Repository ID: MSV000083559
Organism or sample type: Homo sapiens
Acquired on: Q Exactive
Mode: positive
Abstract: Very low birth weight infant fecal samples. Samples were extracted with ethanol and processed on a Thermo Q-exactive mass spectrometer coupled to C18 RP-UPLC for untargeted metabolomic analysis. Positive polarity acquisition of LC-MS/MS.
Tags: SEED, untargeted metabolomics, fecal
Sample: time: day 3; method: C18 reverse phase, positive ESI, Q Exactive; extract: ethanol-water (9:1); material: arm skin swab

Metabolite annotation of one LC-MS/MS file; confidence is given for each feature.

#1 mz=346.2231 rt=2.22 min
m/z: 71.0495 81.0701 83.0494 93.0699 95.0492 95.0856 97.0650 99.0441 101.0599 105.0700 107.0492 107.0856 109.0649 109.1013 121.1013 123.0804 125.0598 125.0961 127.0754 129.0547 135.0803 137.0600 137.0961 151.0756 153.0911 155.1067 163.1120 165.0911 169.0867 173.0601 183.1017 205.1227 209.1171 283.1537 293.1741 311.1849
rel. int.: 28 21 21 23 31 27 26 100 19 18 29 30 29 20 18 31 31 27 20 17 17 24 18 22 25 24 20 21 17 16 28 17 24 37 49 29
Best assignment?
C17H32NO6+; most likely C17H28O6 as [M+NH4]+. No structure assigned. (p = 0.94).
Annotated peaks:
311.1849 C17H27O5+ (loss of H2O + NH3)
293.1741 C17H25O4+ (loss of 2 H2O + NH3)
283.1537 C15H23O5+ (loss of C2H9NO)
183.1017 C10H15O3+
173.0601 C11H9O2+
169.0867 C9H13O3+
165.0911 C10H13O2+
163.1120 C11H15O+
155.1067 C9H15O2+
153.0911 C9H13O2+
151.0756 C9H11O2+
137.0961 C9H13O+
137.0600 C8H9O2+
135.0803 C9H11O+
129.0547 C6H9O3+
127.0754 C7H11O2+
125.0598 C7H9O2+
109.1013 C8H13+
109.0649 C7H9O+
107.0856 C8H11+
107.0492 C7H7O+
105.0700 C8H9+
101.0599 C5H9O2+
99.0441 C5H7O2+
97.0650 C6H9O+
95.0856 C7H11+
95.0492 C6H7O+
93.0699 C7H9+
83.0494 C5H7O+
81.0701 C6H9+
71.0495 C4H7O+

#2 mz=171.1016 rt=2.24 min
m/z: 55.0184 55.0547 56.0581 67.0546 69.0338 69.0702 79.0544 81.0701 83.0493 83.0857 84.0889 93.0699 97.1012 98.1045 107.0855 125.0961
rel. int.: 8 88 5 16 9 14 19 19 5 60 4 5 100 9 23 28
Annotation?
Ion formula C9H15O3+; adduct and structure open. (p = 1.00).
Annotated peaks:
107.0855 C8H11+ (loss of CH2O2 + H2O)
97.1012 C7H13+ (loss of C2H2O3)
93.0699 C7H9+ (loss of C2H6O3)
83.0857 C6H11+ (loss of C3H4O3)
83.0493 C5H7O+ (loss of C4H8O2)
81.0701 C6H9+ (loss of C3H6O3)
79.0544 C6H7+ (loss of C3H8O3)
69.0702 C5H9+
69.0338 C4H5O+
67.0546 C5H7+
55.0547 C4H7+
55.0184 C3H3O+

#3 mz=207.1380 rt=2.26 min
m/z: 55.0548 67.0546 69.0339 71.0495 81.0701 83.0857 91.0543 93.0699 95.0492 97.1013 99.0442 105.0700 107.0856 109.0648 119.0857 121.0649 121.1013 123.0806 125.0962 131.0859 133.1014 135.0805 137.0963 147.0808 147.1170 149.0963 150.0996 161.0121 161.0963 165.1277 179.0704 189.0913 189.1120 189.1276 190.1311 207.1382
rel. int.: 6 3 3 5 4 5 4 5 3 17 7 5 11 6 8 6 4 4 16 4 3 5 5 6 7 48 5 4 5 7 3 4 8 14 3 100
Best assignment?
Ion formula C13H19O2+; adduct and structure open. (p = 1.00).
Annotated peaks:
207.1382 C13H19O2+ (precursor)
189.1276 C13H17O+ (loss of H2O)
165.1277 C11H17O+ (loss of C2H2O)
161.0963 C11H13O+ (loss of C2H6O)
149.0963 C10H13O+ (loss of C3H6O)
147.1170 C11H15+ (loss of C2H4O2)
147.0808 C10H11O+ (loss of C3H8O)
137.0963 C9H13O+ (loss of C4H6O)
135.0805 C9H11O+ (loss of C4H8O)
133.1014 C10H13+ (loss of C3H6O2)
131.0859 C10H11+ (loss of C3H8O2)
121.0649 C8H9O+ (loss of C5H10O)
119.0857 C9H11+ (loss of C4H8O2)
109.0648 C7H9O+ (loss of C6H10O)
107.0856 C8H11+
105.0700 C8H9+
99.0442 C5H7O2+
97.1013 C7H13+
95.0492 C6H7O+
93.0699 C7H9+
91.0543 C7H7+
83.0857 C6H11+
81.0701 C6H9+
71.0495 C4H7O+
69.0339 C4H5O+
67.0546 C5H7+
55.0548 C4H7+

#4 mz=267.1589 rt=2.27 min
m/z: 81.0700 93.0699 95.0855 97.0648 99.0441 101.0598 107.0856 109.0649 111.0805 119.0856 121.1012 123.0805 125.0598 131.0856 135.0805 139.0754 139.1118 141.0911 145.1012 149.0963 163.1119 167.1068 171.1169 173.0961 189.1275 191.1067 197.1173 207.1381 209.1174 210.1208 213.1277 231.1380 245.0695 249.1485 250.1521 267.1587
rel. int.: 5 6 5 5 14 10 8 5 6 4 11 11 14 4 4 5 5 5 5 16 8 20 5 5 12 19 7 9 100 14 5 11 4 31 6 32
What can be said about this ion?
Ion formula C15H23O4+; adduct and structure open. (p = 1.00).
Annotated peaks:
267.1587 C15H23O4+ (precursor)
249.1485 C15H21O3+ (loss of H2O)
231.1380 C15H19O2+ (loss of 2 H2O)
213.1277 C15H17O+ (loss of 3 H2O)
209.1174 C12H17O3+ (loss of C3H6O)
207.1381 C13H19O2+ (loss of C2H4O2)
197.1173 C11H17O3+ (loss of C4H6O)
191.1067 C12H15O2+ (loss of C3H8O2)
189.1275 C13H17O+ (loss of C2H6O3)
173.0961 C12H13O+ (loss of C3H10O3)
171.1169 C13H15+ (loss of C2H8O4)
167.1068 C10H15O2+
163.1119 C11H15O+
149.0963 C10H13O+
145.1012 C11H13+
141.0911 C8H13O2+
139.1118 C9H15O+
139.0754 C8H11O2+
135.0805 C9H11O+
131.0856 C10H11+
125.0598 C7H9O2+
119.0856 C9H11+
111.0805 C7H11O+
109.0649 C7H9O+
107.0856 C8H11+
101.0598 C5H9O2+
99.0441 C5H7O2+
97.0648 C6H9O+
95.0855 C7H11+
93.0699 C7H9+
81.0700 C6H9+

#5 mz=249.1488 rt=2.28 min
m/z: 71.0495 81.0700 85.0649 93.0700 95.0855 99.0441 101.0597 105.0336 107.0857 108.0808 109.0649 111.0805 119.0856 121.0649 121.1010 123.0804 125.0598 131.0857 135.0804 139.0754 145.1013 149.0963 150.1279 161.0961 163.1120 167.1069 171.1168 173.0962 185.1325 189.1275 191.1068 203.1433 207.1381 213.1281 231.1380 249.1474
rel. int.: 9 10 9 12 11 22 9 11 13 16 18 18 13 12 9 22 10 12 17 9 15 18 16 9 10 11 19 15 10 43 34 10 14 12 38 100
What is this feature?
Ion formula C15H21O3+; adduct and structure open. (p = 1.00).
Annotated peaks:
249.1474 C15H21O3+ (precursor)
231.1380 C15H19O2+ (loss of H2O)
213.1281 C15H17O+ (loss of 2 H2O)
207.1381 C13H19O2+ (loss of C2H2O)
203.1433 C14H19O+ (loss of CH2O2)
191.1068 C12H15O2+ (loss of C3H6O)
189.1275 C13H17O+ (loss of C2H4O2)
185.1325 C14H17+ (loss of CH2O2 + H2O)
173.0962 C12H13O+ (loss of C3H8O2)
171.1168 C13H15+ (loss of C2H6O3)
167.1069 C10H15O2+ (loss of C5H6O)
163.1120 C11H15O+ (loss of C4H6O2)
161.0961 C11H13O+ (loss of C4H8O2)
149.0963 C10H13O+
145.1013 C11H13+
139.0754 C8H11O2+
135.0804 C9H11O+
131.0857 C10H11+
125.0598 C7H9O2+
121.0649 C8H9O+
119.0856 C9H11+
111.0805 C7H11O+
109.0649 C7H9O+
107.0857 C8H11+
105.0336 C7H5O+
101.0597 C5H9O2+
99.0441 C5H7O2+
95.0855 C7H11+
93.0700 C7H9+
85.0649 C5H9O+
81.0700 C6H9+
71.0495 C4H7O+

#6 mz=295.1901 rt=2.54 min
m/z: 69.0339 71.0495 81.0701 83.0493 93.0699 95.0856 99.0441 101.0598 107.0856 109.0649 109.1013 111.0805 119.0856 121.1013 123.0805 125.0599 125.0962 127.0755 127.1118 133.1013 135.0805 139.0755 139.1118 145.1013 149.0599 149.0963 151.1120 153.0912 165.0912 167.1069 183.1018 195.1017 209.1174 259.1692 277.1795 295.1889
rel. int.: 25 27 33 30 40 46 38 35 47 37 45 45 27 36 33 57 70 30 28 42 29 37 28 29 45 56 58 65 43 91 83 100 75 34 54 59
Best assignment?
Ion formula C17H27O4+; adduct and structure open. (p = 0.99).
Annotated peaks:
295.1889 C17H27O4+ (precursor)
277.1795 C17H25O3+ (loss of H2O)
259.1692 C17H23O2+ (loss of 2 H2O)
209.1174 C12H17O3+ (loss of C5H10O)
195.1017 C11H15O3+
183.1018 C10H15O3+
167.1069 C10H15O2+
165.0912 C10H13O2+
153.0912 C9H13O2+
151.1120 C10H15O+
149.0963 C10H13O+
149.0599 C9H9O2+
145.1013 C11H13+
139.1118 C9H15O+
139.0755 C8H11O2+
135.0805 C9H11O+
133.1013 C10H13+
127.1118 C8H15O+
127.0755 C7H11O2+
125.0599 C7H9O2+
119.0856 C9H11+
111.0805 C7H11O+
109.1013 C8H13+
109.0649 C7H9O+
107.0856 C8H11+
101.0598 C5H9O2+
99.0441 C5H7O2+
95.0856 C7H11+
93.0699 C7H9+
83.0493 C5H7O+
81.0701 C6H9+
71.0495 C4H7O+
69.0339 C4H5O+

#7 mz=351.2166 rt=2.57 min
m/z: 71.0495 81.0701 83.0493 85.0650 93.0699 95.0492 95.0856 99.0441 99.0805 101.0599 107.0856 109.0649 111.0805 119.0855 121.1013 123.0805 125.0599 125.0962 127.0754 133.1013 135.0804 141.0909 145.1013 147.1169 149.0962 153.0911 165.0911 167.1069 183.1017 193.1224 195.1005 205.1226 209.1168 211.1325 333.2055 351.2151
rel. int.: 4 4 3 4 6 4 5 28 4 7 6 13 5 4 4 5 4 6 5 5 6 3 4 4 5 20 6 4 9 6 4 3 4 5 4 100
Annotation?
Ion formula C20H31O5+; adduct and structure open. (p = 1.00).
Annotated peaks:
351.2151 C20H31O5+ (precursor)
333.2055 C20H29O4+ (loss of H2O)
211.1325 C12H19O3+
209.1168 C12H17O3+
205.1226 C13H17O2+
193.1224 C12H17O2+
183.1017 C10H15O3+
167.1069 C10H15O2+
165.0911 C10H13O2+
153.0911 C9H13O2+
149.0962 C10H13O+
147.1169 C11H15+
145.1013 C11H13+
141.0909 C8H13O2+
135.0804 C9H11O+
133.1013 C10H13+
127.0754 C7H11O2+
125.0599 C7H9O2+
119.0855 C9H11+
111.0805 C7H11O+
109.0649 C7H9O+
107.0856 C8H11+
101.0599 C5H9O2+
99.0805 C6H11O+
99.0441 C5H7O2+
95.0856 C7H11+
95.0492 C6H7O+
93.0699 C7H9+
85.0650 C5H9O+
83.0493 C5H7O+
81.0701 C6H9+
71.0495 C4H7O+

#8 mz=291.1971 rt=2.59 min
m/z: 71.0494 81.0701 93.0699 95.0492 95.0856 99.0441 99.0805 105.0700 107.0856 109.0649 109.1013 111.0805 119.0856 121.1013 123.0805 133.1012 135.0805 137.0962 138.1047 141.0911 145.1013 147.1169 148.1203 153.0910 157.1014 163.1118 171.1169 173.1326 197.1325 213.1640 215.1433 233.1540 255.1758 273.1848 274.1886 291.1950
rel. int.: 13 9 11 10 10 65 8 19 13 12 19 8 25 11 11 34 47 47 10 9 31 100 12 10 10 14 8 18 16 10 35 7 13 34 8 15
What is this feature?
Ion formula C18H27O3+; adduct and structure open. (p = 1.00).
Annotated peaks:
291.1950 C18H27O3+ (precursor)
273.1848 C18H25O2+ (loss of H2O)
255.1758 C18H23O+ (loss of 2 H2O)
233.1540 C15H21O2+ (loss of C3H6O)
215.1433 C15H19O+ (loss of C3H8O2)
213.1640 C16H21+ (loss of C2H6O3)
197.1325 C15H17+ (loss of C3H10O3)
173.1326 C13H17+
171.1169 C13H15+
163.1118 C11H15O+
157.1014 C12H13+
153.0910 C9H13O2+
147.1169 C11H15+
145.1013 C11H13+
141.0911 C8H13O2+
137.0962 C9H13O+
135.0805 C9H11O+
133.1012 C10H13+
119.0856 C9H11+
111.0805 C7H11O+
109.1013 C8H13+
109.0649 C7H9O+
107.0856 C8H11+
105.0700 C8H9+
99.0805 C6H11O+
99.0441 C5H7O2+
95.0856 C7H11+
95.0492 C6H7O+
93.0699 C7H9+
81.0701 C6H9+
71.0494 C4H7O+

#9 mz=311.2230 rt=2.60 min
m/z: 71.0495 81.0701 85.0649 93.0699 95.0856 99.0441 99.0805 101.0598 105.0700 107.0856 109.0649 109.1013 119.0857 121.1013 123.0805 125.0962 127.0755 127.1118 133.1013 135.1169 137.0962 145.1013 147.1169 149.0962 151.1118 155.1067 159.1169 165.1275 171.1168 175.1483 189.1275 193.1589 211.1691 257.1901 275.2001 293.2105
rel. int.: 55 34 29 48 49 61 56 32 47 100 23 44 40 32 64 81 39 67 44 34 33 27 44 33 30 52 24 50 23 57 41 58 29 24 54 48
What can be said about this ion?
Ion formula C18H31O4+; adduct and structure open. (p = 1.00).
Annotated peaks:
293.2105 C18H29O3+ (loss of H2O)
275.2001 C18H27O2+ (loss of 2 H2O)
257.1901 C18H25O+ (loss of 3 H2O)
211.1691 C13H23O2+
193.1589 C13H21O+
175.1483 C13H19+
171.1168 C13H15+
165.1275 C11H17O+
159.1169 C12H15+
155.1067 C9H15O2+
151.1118 C10H15O+
149.0962 C10H13O+
147.1169 C11H15+
145.1013 C11H13+
137.0962 C9H13O+
135.1169 C10H15+
133.1013 C10H13+
127.1118 C8H15O+
127.0755 C7H11O2+
119.0857 C9H11+
109.1013 C8H13+
109.0649 C7H9O+
107.0856 C8H11+
105.0700 C8H9+
101.0598 C5H9O2+
99.0805 C6H11O+
99.0441 C5H7O2+
95.0856 C7H11+
93.0699 C7H9+
85.0649 C5H9O+
81.0701 C6H9+
71.0495 C4H7O+

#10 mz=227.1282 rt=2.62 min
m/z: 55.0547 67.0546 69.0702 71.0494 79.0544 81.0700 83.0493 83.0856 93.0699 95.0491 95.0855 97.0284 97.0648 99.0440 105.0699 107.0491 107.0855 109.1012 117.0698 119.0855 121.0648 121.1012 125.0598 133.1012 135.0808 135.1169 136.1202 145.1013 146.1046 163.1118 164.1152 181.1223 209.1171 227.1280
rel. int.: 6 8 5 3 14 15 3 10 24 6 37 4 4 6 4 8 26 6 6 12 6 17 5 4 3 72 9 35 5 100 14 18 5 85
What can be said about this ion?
Ion formula C12H19O4+; adduct and structure open. (p = 1.00).
Annotated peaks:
227.1280 C12H19O4+ (precursor)
209.1171 C12H17O3+ (loss of H2O)
181.1223 C11H17O2+ (loss of CH2O2)
163.1118 C11H15O+ (loss of CH2O2 + H2O)
145.1013 C11H13+ (loss of CH6O4)
135.1169 C10H15+ (loss of C2H4O4)
125.0598 C7H9O2+
121.0648 C8H9O+
119.0855 C9H11+
117.0698 C9H9+
109.1012 C8H13+
107.0855 C8H11+
107.0491 C7H7O+
105.0699 C8H9+
99.0440 C5H7O2+
95.0855 C7H11+
95.0491 C6H7O+
93.0699 C7H9+
83.0856 C6H11+
81.0700 C6H9+
79.0544 C6H7+
69.0702 C5H9+
67.0546 C5H7+
55.0547 C4H7+

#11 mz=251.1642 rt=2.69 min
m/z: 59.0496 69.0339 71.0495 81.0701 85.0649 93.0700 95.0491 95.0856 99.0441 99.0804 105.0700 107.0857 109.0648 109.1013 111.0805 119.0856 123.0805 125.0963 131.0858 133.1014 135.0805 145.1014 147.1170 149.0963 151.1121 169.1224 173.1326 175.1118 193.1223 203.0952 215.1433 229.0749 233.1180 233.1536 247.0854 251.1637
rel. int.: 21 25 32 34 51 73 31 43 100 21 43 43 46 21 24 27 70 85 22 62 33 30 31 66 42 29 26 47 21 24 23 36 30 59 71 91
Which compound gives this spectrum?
Ion formula C15H23O3+; adduct and structure open. (p = 1.00).
Annotated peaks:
251.1637 C15H23O3+ (precursor)
233.1536 C15H21O2+ (loss of H2O)
215.1433 C15H19O+ (loss of 2 H2O)
193.1223 C12H17O2+ (loss of C3H6O)
175.1118 C12H15O+ (loss of C3H8O2)
173.1326 C13H17+ (loss of C2H6O3)
169.1224 C10H17O2+ (loss of C5H6O)
151.1121 C10H15O+
149.0963 C10H13O+
147.1170 C11H15+
145.1014 C11H13+
135.0805 C9H11O+
133.1014 C10H13+
131.0858 C10H11+
119.0856 C9H11+
111.0805 C7H11O+
109.1013 C8H13+
109.0648 C7H9O+
107.0857 C8H11+
105.0700 C8H9+
99.0804 C6H11O+
99.0441 C5H7O2+
95.0856 C7H11+
95.0491 C6H7O+
93.0700 C7H9+
85.0649 C5H9O+
81.0701 C6H9+
71.0495 C4H7O+
69.0339 C4H5O+
59.0496 C3H7O+

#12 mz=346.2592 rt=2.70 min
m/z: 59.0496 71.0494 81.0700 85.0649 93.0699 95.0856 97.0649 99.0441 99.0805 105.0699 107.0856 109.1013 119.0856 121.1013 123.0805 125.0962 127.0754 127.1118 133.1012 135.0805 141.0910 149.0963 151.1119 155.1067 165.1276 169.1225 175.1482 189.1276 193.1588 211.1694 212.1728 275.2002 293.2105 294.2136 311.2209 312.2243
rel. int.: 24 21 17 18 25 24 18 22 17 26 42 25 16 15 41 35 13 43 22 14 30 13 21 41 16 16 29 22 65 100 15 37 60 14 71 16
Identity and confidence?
C18H36NO5+; most likely C18H32O5 as [M+NH4]+. No structure assigned. (p = 0.92).
Annotated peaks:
311.2209 C18H31O4+ (loss of H2O + NH3)
293.2105 C18H29O3+ (loss of 2 H2O + NH3)
275.2002 C18H27O2+ (loss of H9NO3)
211.1694 C13H23O2+
189.1276 C13H17O+
175.1482 C13H19+
169.1225 C10H17O2+
165.1276 C11H17O+
155.1067 C9H15O2+
151.1119 C10H15O+
149.0963 C10H13O+
141.0910 C8H13O2+
135.0805 C9H11O+
133.1012 C10H13+
127.1118 C8H15O+
127.0754 C7H11O2+
119.0856 C9H11+
109.1013 C8H13+
107.0856 C8H11+
105.0699 C8H9+
99.0805 C6H11O+
99.0441 C5H7O2+
97.0649 C6H9O+
95.0856 C7H11+
93.0699 C7H9+
85.0649 C5H9O+
81.0700 C6H9+
71.0494 C4H7O+
59.0496 C3H7O+

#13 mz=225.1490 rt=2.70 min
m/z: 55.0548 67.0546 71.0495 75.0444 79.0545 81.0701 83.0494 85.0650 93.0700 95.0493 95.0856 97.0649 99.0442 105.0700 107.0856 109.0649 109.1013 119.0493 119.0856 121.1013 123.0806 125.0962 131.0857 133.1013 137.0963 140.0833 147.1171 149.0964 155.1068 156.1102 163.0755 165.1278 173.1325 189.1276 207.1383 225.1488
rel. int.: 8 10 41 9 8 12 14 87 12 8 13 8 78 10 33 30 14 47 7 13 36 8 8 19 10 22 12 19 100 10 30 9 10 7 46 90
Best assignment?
Ion formula C13H21O3+; adduct and structure open. (p = 1.00).
Annotated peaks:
225.1488 C13H21O3+ (precursor)
207.1383 C13H19O2+ (loss of H2O)
189.1276 C13H17O+ (loss of 2 H2O)
165.1278 C11H17O+ (loss of C2H4O2)
163.0755 C10H11O2+ (loss of C3H10O)
155.1068 C9H15O2+ (loss of C4H6O)
149.0964 C10H13O+ (loss of C3H8O2)
147.1171 C11H15+ (loss of C2H6O3)
137.0963 C9H13O+ (loss of C4H8O2)
133.1013 C10H13+ (loss of C3H8O3)
131.0857 C10H11+ (loss of C3H10O3)
119.0856 C9H11+
119.0493 C8H7O+
109.1013 C8H13+
109.0649 C7H9O+
107.0856 C8H11+
105.0700 C8H9+
99.0442 C5H7O2+
97.0649 C6H9O+
95.0856 C7H11+
95.0493 C6H7O+
93.0700 C7H9+
85.0650 C5H9O+
83.0494 C5H7O+
81.0701 C6H9+
79.0545 C6H7+
75.0444 C3H7O2+
71.0495 C4H7O+
67.0546 C5H7+
55.0548 C4H7+

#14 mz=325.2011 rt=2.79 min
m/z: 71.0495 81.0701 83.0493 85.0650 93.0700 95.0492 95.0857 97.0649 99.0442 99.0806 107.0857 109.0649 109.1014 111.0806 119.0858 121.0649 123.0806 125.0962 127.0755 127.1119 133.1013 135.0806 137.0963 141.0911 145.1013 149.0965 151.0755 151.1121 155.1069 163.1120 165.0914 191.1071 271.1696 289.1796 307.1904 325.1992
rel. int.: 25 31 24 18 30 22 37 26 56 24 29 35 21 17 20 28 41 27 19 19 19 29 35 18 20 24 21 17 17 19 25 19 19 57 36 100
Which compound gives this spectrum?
Ion formula C18H29O5+; adduct and structure open. (p = 1.00).
Annotated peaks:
325.1992 C18H29O5+ (precursor)
307.1904 C18H27O4+ (loss of H2O)
289.1796 C18H25O3+ (loss of 2 H2O)
271.1696 C18H23O2+ (loss of 3 H2O)
191.1071 C12H15O2+
165.0914 C10H13O2+
163.1120 C11H15O+
155.1069 C9H15O2+
151.1121 C10H15O+
151.0755 C9H11O2+
149.0965 C10H13O+
145.1013 C11H13+
141.0911 C8H13O2+
137.0963 C9H13O+
135.0806 C9H11O+
133.1013 C10H13+
127.1119 C8H15O+
127.0755 C7H11O2+
121.0649 C8H9O+
119.0858 C9H11+
111.0806 C7H11O+
109.1014 C8H13+
109.0649 C7H9O+
107.0857 C8H11+
99.0806 C6H11O+
99.0442 C5H7O2+
97.0649 C6H9O+
95.0857 C7H11+
95.0492 C6H7O+
93.0700 C7H9+
85.0650 C5H9O+
83.0493 C5H7O+
81.0701 C6H9+
71.0495 C4H7O+

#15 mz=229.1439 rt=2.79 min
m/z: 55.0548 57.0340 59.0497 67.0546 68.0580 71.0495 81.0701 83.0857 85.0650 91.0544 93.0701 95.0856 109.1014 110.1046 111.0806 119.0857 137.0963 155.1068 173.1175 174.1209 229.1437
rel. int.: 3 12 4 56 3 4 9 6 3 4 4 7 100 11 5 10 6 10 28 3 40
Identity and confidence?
Ion formula C12H21O4+; adduct and structure open. (p = 1.00).
Annotated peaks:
229.1437 C12H21O4+ (precursor)
173.1175 C9H17O3+ (loss of C3H4O)
155.1068 C9H15O2+ (loss of C3H6O2)
137.0963 C9H13O+ (loss of C3H8O3)
119.0857 C9H11+
111.0806 C7H11O+
109.1014 C8H13+
95.0856 C7H11+
83.0857 C6H11+
81.0701 C6H9+
71.0495 C4H7O+
67.0546 C5H7+
57.0340 C3H5O+

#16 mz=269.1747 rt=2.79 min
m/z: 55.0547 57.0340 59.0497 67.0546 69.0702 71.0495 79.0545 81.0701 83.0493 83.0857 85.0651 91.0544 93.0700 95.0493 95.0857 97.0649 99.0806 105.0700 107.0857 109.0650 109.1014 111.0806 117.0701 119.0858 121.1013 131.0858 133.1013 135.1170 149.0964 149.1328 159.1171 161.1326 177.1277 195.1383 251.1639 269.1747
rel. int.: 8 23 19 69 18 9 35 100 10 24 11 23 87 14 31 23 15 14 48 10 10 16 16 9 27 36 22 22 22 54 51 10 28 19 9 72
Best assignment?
Ion formula C15H25O4+; adduct and structure open. (p = 1.00).
Annotated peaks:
269.1747 C15H25O4+ (precursor)
251.1639 C15H23O3+ (loss of H2O)
195.1383 C12H19O2+ (loss of C3H6O2)
177.1277 C12H17O+ (loss of C3H8O3)
161.1326 C12H17+
159.1171 C12H15+
149.1328 C11H17+
149.0964 C10H13O+
135.1170 C10H15+
133.1013 C10H13+
131.0858 C10H11+
119.0858 C9H11+
117.0701 C9H9+
111.0806 C7H11O+
109.1014 C8H13+
109.0650 C7H9O+
107.0857 C8H11+
105.0700 C8H9+
99.0806 C6H11O+
97.0649 C6H9O+
95.0857 C7H11+
95.0493 C6H7O+
93.0700 C7H9+
91.0544 C7H7+
85.0651 C5H9O+
83.0857 C6H11+
83.0493 C5H7O+
81.0701 C6H9+
79.0545 C6H7+
71.0495 C4H7O+
69.0702 C5H9+
67.0546 C5H7+
59.0497 C3H7O+
57.0340 C3H5O+
55.0547 C4H7+

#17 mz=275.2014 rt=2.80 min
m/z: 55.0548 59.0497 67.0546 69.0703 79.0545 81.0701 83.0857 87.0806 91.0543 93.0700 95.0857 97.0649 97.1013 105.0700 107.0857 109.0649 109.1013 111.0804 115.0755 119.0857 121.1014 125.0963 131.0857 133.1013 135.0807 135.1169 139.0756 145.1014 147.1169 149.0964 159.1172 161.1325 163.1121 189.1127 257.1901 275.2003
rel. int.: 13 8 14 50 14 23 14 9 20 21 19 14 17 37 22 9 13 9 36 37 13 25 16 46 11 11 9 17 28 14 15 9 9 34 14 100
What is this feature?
Ion formula C18H27O2+; adduct and structure open. Class: Fatty Acyls. (p = 0.99).
Annotated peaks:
275.2003 C18H27O2+ (precursor)
257.1901 C18H25O+ (loss of H2O)
163.1121 C11H15O+
161.1325 C12H17+
159.1172 C12H15+
149.0964 C10H13O+
147.1169 C11H15+
145.1014 C11H13+
139.0756 C8H11O2+
135.1169 C10H15+
135.0807 C9H11O+
133.1013 C10H13+
131.0857 C10H11+
119.0857 C9H11+
115.0755 C6H11O2+
111.0804 C7H11O+
109.1013 C8H13+
109.0649 C7H9O+
107.0857 C8H11+
105.0700 C8H9+
97.1013 C7H13+
97.0649 C6H9O+
95.0857 C7H11+
93.0700 C7H9+
91.0543 C7H7+
87.0806 C5H11O+
83.0857 C6H11+
81.0701 C6H9+
79.0545 C6H7+
69.0703 C5H9+
67.0546 C5H7+
59.0497 C3H7O+
55.0548 C4H7+

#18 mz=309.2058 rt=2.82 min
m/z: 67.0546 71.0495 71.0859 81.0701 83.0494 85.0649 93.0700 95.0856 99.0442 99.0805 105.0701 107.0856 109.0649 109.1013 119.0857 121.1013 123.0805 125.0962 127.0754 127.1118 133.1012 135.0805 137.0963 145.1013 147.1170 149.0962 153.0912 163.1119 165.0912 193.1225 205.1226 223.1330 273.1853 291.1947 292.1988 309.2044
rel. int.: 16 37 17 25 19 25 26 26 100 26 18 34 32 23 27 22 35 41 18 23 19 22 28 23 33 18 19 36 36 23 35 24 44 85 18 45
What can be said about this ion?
Ion formula C18H29O4+; adduct and structure open. (p = 1.00).
Annotated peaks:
309.2044 C18H29O4+ (precursor)
291.1947 C18H27O3+ (loss of H2O)
273.1853 C18H25O2+ (loss of 2 H2O)
223.1330 C13H19O3+ (loss of C5H10O)
205.1226 C13H17O2+
193.1225 C12H17O2+
165.0912 C10H13O2+
163.1119 C11H15O+
153.0912 C9H13O2+
149.0962 C10H13O+
147.1170 C11H15+
145.1013 C11H13+
137.0963 C9H13O+
135.0805 C9H11O+
133.1012 C10H13+
127.1118 C8H15O+
127.0754 C7H11O2+
119.0857 C9H11+
109.1013 C8H13+
109.0649 C7H9O+
107.0856 C8H11+
105.0701 C8H9+
99.0805 C6H11O+
99.0442 C5H7O2+
95.0856 C7H11+
93.0700 C7H9+
85.0649 C5H9O+
83.0494 C5H7O+
81.0701 C6H9+
71.0859 C5H11+
71.0495 C4H7O+
67.0546 C5H7+
